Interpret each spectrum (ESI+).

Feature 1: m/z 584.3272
166.0862; 999 C9H12NO2+
167.0894; 41
183.1126; 42 C9H15N2O2+
201.1232; 333 C9H17N2O3+
219.1336; 41 C9H19N2O4+
229.0858; 42 C14H13O3+
283.1286; 260 C13H19N2O5+
301.1393; 355 C13H21N2O6+
302.1422; 30
385.2441; 57
401.2386; 59 C18H33N4O6+
501.2570; 30
Annotation: The ion is C27H46N5O9+. Elutes at 3.6 min.

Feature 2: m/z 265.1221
157.0647; 12 C11H9O+
181.0647; 21 C13H9O+ loss of C5H8O
194.0725; 33 C14H10O+•
195.0803; 152 C14H11O+ loss of C4H6O
208.0880; 28 C15H12O+•
209.0962; 26 C15H13O+ loss of C3H4O
210.0674; 19
211.0754; 28 C14H11O2+ loss of C4H6
219.1167; 22 C17H15+ loss of CH2O2
221.0960; 62 C16H13O+ loss of C2H4O
222.1037; 9
223.0754; 47 C15H11O2+ loss of C3H6
223.1116; 267 C16H15O+ loss of C2H2O
224.1149; 29
229.1009; 17 C18H13+ loss of 2 H2O
236.0830; 9
237.1272; 229 C17H17O+ loss of CO
238.1304; 24
247.1116; 85 C18H15O+ loss of H2O
248.1156; 13
265.1221; 999 C18H17O2+ (precursor)
Annotation: The ion is C18H17O2+. Elutes at 3.8 min.

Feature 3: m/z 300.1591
171.0802; 67 C12H11O+
181.0646; 38
183.0803; 61 C13H11O+
194.0724; 83
195.0803; 349 C14H11O+
210.0911; 45 C14H12NO+ loss of C4H10O2
211.0751; 387 C14H11O2+ loss of C4H11NO
213.1271; 106 C15H17O+ loss of C3H5NO2
221.0959; 89 C16H13O+ loss of C2H9NO2
223.0754; 60 C15H11O2+ loss of C3H11NO
223.1115; 999 C16H15O+ loss of C2H7NO2
224.1149; 101
227.0700; 195 C14H11O3+ loss of C4H11N
228.1016; 130 C14H14NO2+ loss of C4H8O
237.1271; 361 C17H17O+ loss of CH5NO2
238.1304; 38
241.1220; 92 C16H17O2+ loss of C2H5NO
247.1114; 67 C18H15O+ loss of 2 H2O + NH3
265.1220; 434 C18H17O2+ loss of H2O + NH3
266.1253; 48
282.1485; 260 C18H20NO2+ loss of H2O
283.1326; 125 C18H19O3+ loss of NH3
Annotation: The ion is C18H22NO3+. Elutes at 3.8 min.

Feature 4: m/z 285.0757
173.0596; 60 C11H9O2+
199.0752; 31
201.0544; 999 C12H9O3+ loss of C4H4O2
202.0577; 57
225.0548; 31
227.0338; 94 C13H7O4+ loss of C3H6O
241.0856; 91 C15H13O3+ loss of CO2
243.0650; 248 C14H11O4+ loss of C2H2O
267.0650; 153 C16H11O4+ loss of H2O
267.1134; 40
285.0755; 366 C16H13O5+ (precursor)
Annotation: The ion is C16H13O5+. May be an in-source fragment. Elutes at 3.6 min.

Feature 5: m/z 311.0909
213.0909; 566 C14H13O2+ loss of C4H2O3
214.0941; 52
227.0703; 48 C14H11O3+ loss of C4H4O2
237.0910; 75 C16H13O2+ loss of C2H2O3
241.0858; 999 C15H13O3+ loss of C3H2O2
242.0890; 94
251.0702; 51 C16H11O3+ loss of C2H4O2
265.0857; 67 C17H13O3+ loss of CH2O2
269.0805; 52 C16H13O4+ loss of C2H2O
287.0912; 127
293.0805; 58 C18H13O4+ loss of H2O
311.0908; 321 C18H15O5+ (precursor)
Annotation: The ion is C18H15O5+. May be an in-source fragment. Elutes at 3.8 min.

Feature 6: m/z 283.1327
194.0726; 37
195.0805; 130 C14H11O+ loss of C4H8O2
195.1013; 39 C11H15O3+ loss of C7H4
195.1163; 29 C15H15+ loss of C3H4O3
196.0834; 38
211.0752; 68 C14H11O2+ loss of C4H8O
213.0908; 37 C14H13O2+ loss of C4H6O
213.1119; 104
221.0959; 45 C16H13O+ loss of C2H6O2
223.0754; 33 C15H11O2+ loss of C3H8O
223.1116; 474 C16H15O+ loss of C2H4O2
224.1149; 183
227.0701; 58 C14H11O3+ loss of C4H8
237.1271; 243 C17H17O+ loss of CH2O2
238.1307; 68
241.0856; 38 C15H13O3+ loss of C3H6
241.1221; 86 C16H17O2+ loss of C2H2O
247.1115; 42 C18H15O+ loss of 2 H2O
255.1376; 42 C17H19O2+ loss of CO
265.1221; 336 C18H17O2+ loss of H2O
266.1254; 108
283.1326; 999 C18H19O3+ (precursor)
Annotation: The ion is C18H19O3+. Elutes at 3.7 min.

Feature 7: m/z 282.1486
167.0853; 31
181.0645; 35
194.0724; 64
195.0803; 299 C14H11O+ loss of C4H9NO
195.1165; 48 C15H15+ loss of C3H5NO2
211.0751; 119 C14H11O2+ loss of C4H9N
221.0959; 78 C16H13O+ loss of C2H7NO
223.0754; 56 C15H11O2+ loss of C3H9N
223.1115; 999 C16H15O+ loss of C2H5NO
224.1148; 76
237.1271; 400 C17H17O+ loss of CH3NO
240.1016; 35
241.1219; 33
247.1116; 62 C18H15O+ loss of H2O + NH3
265.1220; 535 C18H17O2+ loss of NH3
266.1253; 45
282.1485; 348 C18H20NO2+ (precursor)
Annotation: The ion is C18H20NO2+. Co-elutes with scan 3, which gives this ion as a fragment: possibly formed in the source. Elutes at 3.8 min.

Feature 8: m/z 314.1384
227.0701; 93 C14H11O3+ loss of C4H9NO
227.1065; 79 C15H15O2+ loss of C3H5NO2
229.0858; 99 C14H13O3+ loss of C4H7NO
230.0890; 31
237.0910; 36
251.1064; 45 C17H15O2+ loss of CH5NO2
255.0654; 44 C15H11O4+ loss of C3H9N
255.1014; 999 C16H15O3+ loss of C2H5NO
256.1048; 92
269.1170; 508 C17H17O3+ loss of CH3NO
270.1201; 49
297.1118; 283 C18H17O4+ loss of NH3
298.1153; 32
314.1390; 87 C18H20NO4+ (precursor)
Annotation: The ion is C18H20NO4+. Elutes at 3.7 min.

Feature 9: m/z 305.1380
199.1114; 13 C14H15O+
217.0857; 10 C13H13O3+ loss of C4H8O2
217.1220; 12 C14H17O2+ loss of C3H4O3
227.1064; 10 C15H15O2+ loss of C2H6O3
245.0807; 58 C14H13O4+ loss of C3H8O
245.1169; 159 C15H17O3+ loss of C2H4O2
246.1200; 10
261.1118; 11 C15H17O4+ loss of C2H4O
287.1274; 254 C17H19O4+ loss of H2O
288.1306; 22
305.1379; 999 C17H21O5+ (precursor)
Annotation: C17H21O5+; most likely C17H20O5 as [M+H]+. No structure assigned. Elutes at 3.7 min.

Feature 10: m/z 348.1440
111.0074; 150 C5H3O3+
177.0543; 34
203.1062; 999 C13H15O2+
204.1096; 94
227.1062; 32
243.0648; 99 C14H11O4+
243.1010; 71 C15H15O3+
245.0440; 44 C13H9O5+
269.1167; 49 C17H17O3+ loss of CH5NO3
295.0959; 186 C18H15O4+ loss of 2 H2O + NH3
313.1065; 239 C18H17O5+ loss of H2O + NH3
314.1098; 33
331.1170; 395 C18H19O6+ loss of NH3
332.1203; 58
Annotation: C18H22NO6+; most likely C18H18O6 as [M+NH4]+. No structure assigned. Elutes at 3.8 min.
Chance of each structure for C18H18O6 [M+NH4]+: CCCC1(O)CC(=O)c2c(Cc3cc(O)cc(=O)o3)cccc2O1: 12%; Phaeochromycin B, CCCc1cc(O)c2c(c1-c1cc(O)cc(=O)o1)CC(O)CC2=O: 8%; something else: 80%

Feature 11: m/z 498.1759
120.0807; 150 C8H10N+
133.0858; 227 C6H13O3+
176.0701; 61 C10H10NO2+
177.1121; 51 C8H17O4+
180.1019; 39
220.0602; 143 C11H10NO4+
229.0859; 114 C14H13O3+
243.1008; 40
245.0807; 758 C14H13O4+
246.0836; 54
287.0911; 97 C16H15O5+
311.0910; 50 C18H15O5+
313.1066; 69 C18H17O5+
366.1331; 41 C21H20NO5+
368.1126; 50 C20H18NO6+
392.1135; 42 C22H18NO6+
444.1439; 166 C26H22NO6+ loss of 3 H2O
462.1542; 999 C26H24NO7+ loss of 2 H2O
463.1575; 212
480.1648; 277 C26H26NO8+ loss of H2O
481.1684; 66
498.1756; 236 C26H28NO9+ (precursor)
Annotation: Tentative composition C26H28NO9+. Elutes at 3.9 min.

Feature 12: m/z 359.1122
201.0544; 195 C12H9O3+
213.0544; 63 C13H9O3+
227.0337; 159 C13H7O4+
227.0701; 42 C14H11O3+
239.0700; 177 C15H11O3+
241.0493; 85 C14H9O4+
241.0856; 95 C15H13O3+
245.0806; 115 C14H13O4+
255.0649; 476 C15H11O4+
256.0682; 42
269.0805; 92 C16H13O4+ loss of C3H6O3
271.0598; 64 C15H11O5+ loss of C4H8O2
283.0598; 197 C16H11O5+ loss of C3H8O2
285.1118; 72 C17H17O4+ loss of C2H2O3
287.0911; 100 C16H15O5+ loss of C3H4O2
297.0754; 271 C17H13O5+ loss of C2H6O2
299.0911; 185 C17H15O5+ loss of C2H4O2
313.1067; 44 C18H17O5+ loss of CH2O2
315.0859; 999 C17H15O6+ loss of C2H4O
316.0894; 107
341.1022; 106 C19H17O6+ loss of H2O
359.1122; 196 C19H19O7+ (precursor)
Annotation: The ion is C19H19O7+. Elutes at 3.7 min.

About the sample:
Organism or sample type: Streptomyces sp.
Instrument: Q Exactive
Study design: Culture extracts of about 100 Streptomyces strains grown on ISP-2 agar medium were profiled by untargeted LC-MS/MS to expand public MS/MS data on actinomycete natural products. The design is a survey of many strains, with no treatment comparison.
Sample metadata: extract: methanol; method: C18 reversed phase, positive mode DDA, Q Exactive; time: 14 days; material: culture extract; medium: ISP-2 agar
Study: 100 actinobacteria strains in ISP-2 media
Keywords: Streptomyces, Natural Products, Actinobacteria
